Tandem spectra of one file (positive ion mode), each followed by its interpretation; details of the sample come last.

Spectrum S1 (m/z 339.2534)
Large (over 20%) | 81.0700 [C6H9+] 321.2426 [C20H33O3+ (H2O lost)] 123.1169 [C9H15+] 121.1012 [C9H13+] 95.0857 [C7H11+] 165.0909 [C10H13O2+] 339.2532 [C20H35O4+ precursor] 109.1014 [C8H13+] 189.1635 [C14H21+] 303.2318 [C20H31O2+ (2 H2O lost)] 71.0492 [C4H7O+] 107.0858 [C8H11+] 85.0649 [C5H9O+] 93.0702 [C7H9+] 137.0960 [C9H13O+] 119.0857 [C9H11+] 141.0908 [C8H13O2+] 239.1640 [C14H23O3+] 151.1118 [C10H15O+] 147.1169 [C11H15+] 135.1168 [C10H15+] 149.1325 [C11H17+] 291.2319 [C19H31O2+ (CH4O2 lost)] 133.1011 [C10H13+] 97.0651 [C6H9O+] 125.0962 [C8H13O+] 69.0698 [C5H9+] 309.2425 [C19H33O3+ (CH2O lost)]
Result: Composition C20H35O4+; not identified further. Confidence 1.00. RT = 406 s

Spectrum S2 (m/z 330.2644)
Large (over 20%) | 125.0961 [C8H13O+] 295.2269 [C18H31O3+ (H2O + NH3 lost)] 183.1377 [C11H19O2+]
Small (up to 20%) | 313.2371 [C18H33O4+ (NH3 lost)] 69.0334 [C4H5O+] 74.0964 277.2159 [C18H29O2+ (2 H2O + NH3 lost)] 98.9843 113.0963
Result: Composition C18H36NO4+; not identified further. Confidence 1.00. RT = 400 s

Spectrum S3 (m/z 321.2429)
Large (over 20%) | 321.2418 [C20H33O3+ precursor] 81.0700 [C6H9+] 303.2321 [C20H31O2+ (H2O lost)]
Small (up to 20%) | 151.1120 [C10H15O+] 169.1222 [C10H17O2+] 123.1168 [C9H15+] 163.1118 [C11H15O+] 85.0648 [C5H9O+] 109.1013 [C8H13+] 123.0805 [C8H11O+] 121.1013 [C9H13+] 95.0857 [C7H11+] 147.1170 [C11H15+] 107.0856 [C8H11+] 139.1115 [C9H15O+] 137.0959 [C9H13O+] 165.1274 [C11H17O+] 97.0649 [C6H9O+] 119.0854 [C9H11+] 133.1013 [C10H13+] 93.0701 [C7H9+] 69.0335 [C4H5O+] 159.1164 [C12H15+] 145.1007 [C11H13+] 69.0698 [C5H9+] 109.0652 [C7H9O+] 135.1164 [C10H15+] 71.0489 [C4H7O+]
Result: Composition C20H33O3+; not identified further. Confidence 1.00. RT = 406 s

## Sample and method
Organism listed for the study: Cyanobacteria
Acquired on: Q Exactive
Preparation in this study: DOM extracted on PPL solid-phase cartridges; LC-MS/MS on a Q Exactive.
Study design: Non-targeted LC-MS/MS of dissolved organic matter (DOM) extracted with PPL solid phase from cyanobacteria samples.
Material: dissolved organic matter PPL extract
Extract: PPL solid phase extraction
Data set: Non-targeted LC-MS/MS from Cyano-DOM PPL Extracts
